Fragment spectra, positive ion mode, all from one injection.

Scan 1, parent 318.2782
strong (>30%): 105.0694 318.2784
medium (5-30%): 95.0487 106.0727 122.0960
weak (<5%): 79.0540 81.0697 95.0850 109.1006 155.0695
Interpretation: Ion formula C21H36NO+; adduct and structure open. Class: Fatty Acyls. Confidence 1.00. RT = 829 s.
Assigned peaks: 318.2784 = C21H36NO+ (precursor); 122.0960 = C8H12N+; 109.1006 = C8H13+; 105.0694 = C8H9+; 95.0850 = C7H11+; 95.0487 = C6H7O+; 81.0697 = C6H9+; 79.0540 = C6H7+

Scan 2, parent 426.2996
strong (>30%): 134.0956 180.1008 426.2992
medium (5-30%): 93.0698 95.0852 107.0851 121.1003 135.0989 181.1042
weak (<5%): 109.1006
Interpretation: Ion C27H40NO3+, likely [M+H]+ of C27H39NO3; structure open. Confidence 0.90. RT = 830 s.
Assigned peaks: 426.2992 = C27H40NO3+ (precursor); 180.1008 = C10H14NO2+; 134.0956 = C9H12N+; 121.1003 = C9H13+; 109.1006 = C8H13+; 107.0851 = C8H11+; 95.0852 = C7H11+; 93.0698 = C7H9+
Possible structures for C27H39NO3 [M+H]+ (probability): Spongidepsin, C#CCCCC1CC(C)CCC(C)CC(C)C(=O)N(C)C(Cc2ccccc2)C(=O)O1: 0.44; something else: 0.56

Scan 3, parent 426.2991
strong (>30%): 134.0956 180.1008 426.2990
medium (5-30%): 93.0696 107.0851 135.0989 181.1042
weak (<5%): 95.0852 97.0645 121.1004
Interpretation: Ion C27H40NO3+, likely [M+H]+ of C27H39NO3; structure open. Confidence 0.90. RT = 831 s.
Assigned peaks: 426.2990 = C27H40NO3+ (precursor); 180.1008 = C10H14NO2+; 134.0956 = C9H12N+; 121.1004 = C9H13+; 107.0851 = C8H11+; 95.0852 = C7H11+; 93.0696 = C7H9+
Possible structures for C27H39NO3 [M+H]+ (probability): Spongidepsin, C#CCCCC1CC(C)CCC(C)CC(C)C(=O)N(C)C(Cc2ccccc2)C(=O)O1: 0.44; something else: 0.56

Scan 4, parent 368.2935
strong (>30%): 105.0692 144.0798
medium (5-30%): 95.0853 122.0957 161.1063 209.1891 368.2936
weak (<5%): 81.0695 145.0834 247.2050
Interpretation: Ion formula C25H38NO+; adduct and structure open. Confidence 0.98. RT = 831 s.
Assigned peaks: 368.2936 = C25H38NO+ (precursor); 209.1891 = C14H25O+; 144.0798 = C10H10N+; 122.0957 = C8H12N+; 105.0692 = C8H9+; 95.0853 = C7H11+; 81.0695 = C6H9+

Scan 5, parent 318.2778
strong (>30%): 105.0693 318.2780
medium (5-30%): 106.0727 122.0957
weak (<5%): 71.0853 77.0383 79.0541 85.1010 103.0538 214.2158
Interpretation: Ion formula C21H36NO+; adduct and structure open. Confidence 1.00. RT = 833 s.
Assigned peaks: 318.2780 = C21H36NO+ (precursor); 122.0957 = C8H12N+; 105.0693 = C8H9+; 103.0538 = C8H7+; 79.0541 = C6H7+

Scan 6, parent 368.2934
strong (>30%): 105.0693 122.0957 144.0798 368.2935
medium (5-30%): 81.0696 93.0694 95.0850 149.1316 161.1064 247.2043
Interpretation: Ion formula C25H38NO+; adduct and structure open. Confidence 0.98. RT = 833 s.
Assigned peaks: 368.2935 = C25H38NO+ (precursor); 247.2043 = C17H27O+; 149.1316 = C11H17+; 144.0798 = C10H10N+; 122.0957 = C8H12N+; 105.0693 = C8H9+; 95.0850 = C7H11+; 93.0694 = C7H9+; 81.0696 = C6H9+

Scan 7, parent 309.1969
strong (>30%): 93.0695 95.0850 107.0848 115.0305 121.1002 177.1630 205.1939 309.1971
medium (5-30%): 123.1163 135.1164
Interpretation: Formula only (level 4): ion C19H30ClO+; adduct uncertain. RT = 833 s.
Assigned peaks: 309.1971 = C19H30ClO+ (precursor); 205.1939 = C15H25+; 177.1630 = C13H21+; 135.1164 = C10H15+; 123.1163 = C9H15+; 121.1002 = C9H13+; 115.0305 = C6H8Cl+; 107.0848 = C8H11+; 95.0850 = C7H11+; 93.0695 = C7H9+

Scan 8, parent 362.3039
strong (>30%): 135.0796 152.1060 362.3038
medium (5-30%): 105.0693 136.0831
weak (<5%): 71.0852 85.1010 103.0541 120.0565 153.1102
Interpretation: Ion formula C23H40NO2+; adduct and structure open. Confidence 1.00. RT = 837 s.
Assigned peaks: 362.3038 = C23H40NO2+ (precursor); 152.1060 = C9H14NO+; 135.0796 = C9H11O+; 105.0693 = C8H9+

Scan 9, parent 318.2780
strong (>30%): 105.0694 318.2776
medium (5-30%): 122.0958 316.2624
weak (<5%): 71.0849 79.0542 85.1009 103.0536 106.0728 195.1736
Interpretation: Ion formula C21H36NO+; adduct and structure open. Confidence 1.00. RT = 838 s.
Assigned peaks: 318.2776 = C21H36NO+ (precursor); 195.1736 = C13H23O+; 122.0958 = C8H12N+; 105.0694 = C8H9+; 103.0536 = C8H7+; 79.0542 = C6H7+; 71.0849 = C5H11+

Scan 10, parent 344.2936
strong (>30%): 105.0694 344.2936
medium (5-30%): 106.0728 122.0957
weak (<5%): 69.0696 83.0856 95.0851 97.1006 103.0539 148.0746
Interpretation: Level 3: related to FA 16:2 amide of phenethylamine, with -C (-12.0000 Da). 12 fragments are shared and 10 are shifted. Likely C23H37NO, observed as [M+H]+. The link is tentative. RT = 838 s.
Assigned peaks: 344.2936 = C23H38NO+ (precursor); 148.0746 = C9H10NO+; 122.0957 = C8H12N+; 105.0694 = C8H9+; 103.0539 = C8H7+; 97.1006 = C7H13+; 95.0851 = C7H11+; 83.0856 = C6H11+; 69.0696 = C5H9+

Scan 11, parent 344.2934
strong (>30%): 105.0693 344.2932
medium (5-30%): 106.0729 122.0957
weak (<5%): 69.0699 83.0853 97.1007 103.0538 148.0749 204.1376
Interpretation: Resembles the [M+H-H2O]+ spectrum of 3-hydroxytetradecanoyl phenethylamine (CCCCCCCCCCCC(O)CC(=O)NCCc1ccccc1, m/z 330.2791); the precursor differs by +CH2. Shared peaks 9, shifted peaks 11. Ion formula C23H38NO+. Likely change: one more CH2 (methylated form or homolog). The link is tentative. RT = 839 s.
Assigned peaks: 344.2932 = C23H38NO+ (precursor); 204.1376 = C13H18NO+; 148.0749 = C9H10NO+; 122.0957 = C8H12N+; 105.0693 = C8H9+; 103.0538 = C8H7+; 97.1007 = C7H13+; 83.0853 = C6H11+; 69.0699 = C5H9+

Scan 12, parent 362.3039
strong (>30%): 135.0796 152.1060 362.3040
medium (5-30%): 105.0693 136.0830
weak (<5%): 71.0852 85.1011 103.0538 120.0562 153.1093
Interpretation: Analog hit: phenylethylamide 331 | CCCCCCCCCCCCCC(=O)NCCc1ccccc1 | [M+H]+ | delta +30.0106 | +CH2O. (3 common, 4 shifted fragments) Ion C23H40NO2+, neutral C23H39NO2. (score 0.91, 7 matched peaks). RT = 840 s.
Assigned peaks: 362.3040 = C23H40NO2+ (precursor); 152.1060 = C9H14NO+; 135.0796 = C9H11O+; 105.0693 = C8H9+; 103.0538 = C8H7+

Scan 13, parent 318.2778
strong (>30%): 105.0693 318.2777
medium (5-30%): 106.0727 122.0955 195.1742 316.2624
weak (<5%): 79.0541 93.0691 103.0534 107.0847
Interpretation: Ion formula C21H36NO+; adduct and structure open. Confidence 1.00. RT = 840 s.
Assigned peaks: 318.2777 = C21H36NO+ (precursor); 195.1742 = C13H23O+; 122.0955 = C8H12N+; 107.0847 = C8H11+; 105.0693 = C8H9+; 103.0534 = C8H7+; 93.0691 = C7H9+; 79.0541 = C6H7+

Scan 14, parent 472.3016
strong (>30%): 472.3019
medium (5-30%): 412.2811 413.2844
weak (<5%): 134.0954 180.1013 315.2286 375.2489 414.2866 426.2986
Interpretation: Ion C26H43NNaO5+, likely [M+Na]+ of C26H43NO5; structure open. Confidence 0.98. RT = 841 s.
Assigned peaks: 472.3019 = C26H43NNaO5+ (precursor); 412.2811 = C24H39NNaO3+; 315.2286 = C19H32NaO2+

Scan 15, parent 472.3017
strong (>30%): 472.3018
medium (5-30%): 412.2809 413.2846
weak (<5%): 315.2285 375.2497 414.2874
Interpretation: Ion C26H43NNaO5+, likely [M+Na]+ of C26H43NO5; structure open. Confidence 0.98. RT = 841 s.
Assigned peaks: 472.3018 = C26H43NNaO5+ (precursor); 412.2809 = C24H39NNaO3+; 375.2497 = C21H36NaO4+; 315.2285 = C19H32NaO2+

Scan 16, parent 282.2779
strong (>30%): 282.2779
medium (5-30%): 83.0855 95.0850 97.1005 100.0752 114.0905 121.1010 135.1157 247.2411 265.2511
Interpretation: Ion formula C18H36NO+; adduct and structure open. Possibly formed in the source. Confidence 1.00. RT = 842 s.
Assigned peaks: 282.2779 = C18H36NO+ (precursor); 265.2511 = C18H33O+; 247.2411 = C18H31+; 135.1157 = C10H15+; 121.1010 = C9H13+; 114.0905 = C6H12NO+; 100.0752 = C5H10NO+; 97.1005 = C7H13+; 95.0850 = C7H11+; 83.0855 = C6H11+

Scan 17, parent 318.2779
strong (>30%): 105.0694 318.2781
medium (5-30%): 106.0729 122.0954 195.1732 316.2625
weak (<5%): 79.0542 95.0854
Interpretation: Ion formula C21H36NO+; adduct and structure open. Confidence 1.00. RT = 842 s.
Assigned peaks: 318.2781 = C21H36NO+ (precursor); 195.1732 = C13H23O+; 122.0954 = C8H12N+; 105.0694 = C8H9+; 95.0854 = C7H11+; 79.0542 = C6H7+

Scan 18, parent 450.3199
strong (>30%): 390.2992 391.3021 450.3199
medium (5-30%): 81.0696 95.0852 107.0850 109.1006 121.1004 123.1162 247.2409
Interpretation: Ion formula C26H44NO5+; adduct and structure open. Confidence 0.99. RT = 843 s.
Assigned peaks: 450.3199 = C26H44NO5+ (precursor); 390.2992 = C24H40NO3+; 247.2409 = C18H31+; 123.1162 = C9H15+; 121.1004 = C9H13+; 109.1006 = C8H13+; 107.0850 = C8H11+; 95.0852 = C7H11+; 81.0696 = C6H9+

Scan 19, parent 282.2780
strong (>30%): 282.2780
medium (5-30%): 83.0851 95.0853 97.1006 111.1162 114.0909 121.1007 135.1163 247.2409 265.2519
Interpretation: Ion formula C18H36NO+; adduct and structure open. Possibly formed in the source. Confidence 1.00. RT = 843 s.
Assigned peaks: 282.2780 = C18H36NO+ (precursor); 265.2519 = C18H33O+; 247.2409 = C18H31+; 135.1163 = C10H15+; 121.1007 = C9H13+; 114.0909 = C6H12NO+; 111.1162 = C8H15+; 97.1006 = C7H13+; 95.0853 = C7H11+; 83.0851 = C6H11+

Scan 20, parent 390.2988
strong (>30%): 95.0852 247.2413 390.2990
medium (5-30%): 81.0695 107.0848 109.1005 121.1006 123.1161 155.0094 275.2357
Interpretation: Ion formula C24H40NO3+; adduct and structure open. Confidence 0.96. RT = 844 s.
Assigned peaks: 390.2990 = C24H40NO3+ (precursor); 275.2357 = C19H31O+; 247.2413 = C18H31+; 123.1161 = C9H15+; 121.1006 = C9H13+; 109.1005 = C8H13+; 107.0848 = C8H11+; 95.0852 = C7H11+; 81.0695 = C6H9+

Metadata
Organism: Callyspongia (sponge)
Study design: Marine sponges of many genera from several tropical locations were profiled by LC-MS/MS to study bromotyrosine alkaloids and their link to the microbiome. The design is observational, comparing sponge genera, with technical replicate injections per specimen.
Setting: Solomon Islands
Material: frozen sponge tissue
Method: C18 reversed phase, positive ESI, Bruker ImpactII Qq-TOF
Extract: dichloromethane-methanol (1:1)
Title: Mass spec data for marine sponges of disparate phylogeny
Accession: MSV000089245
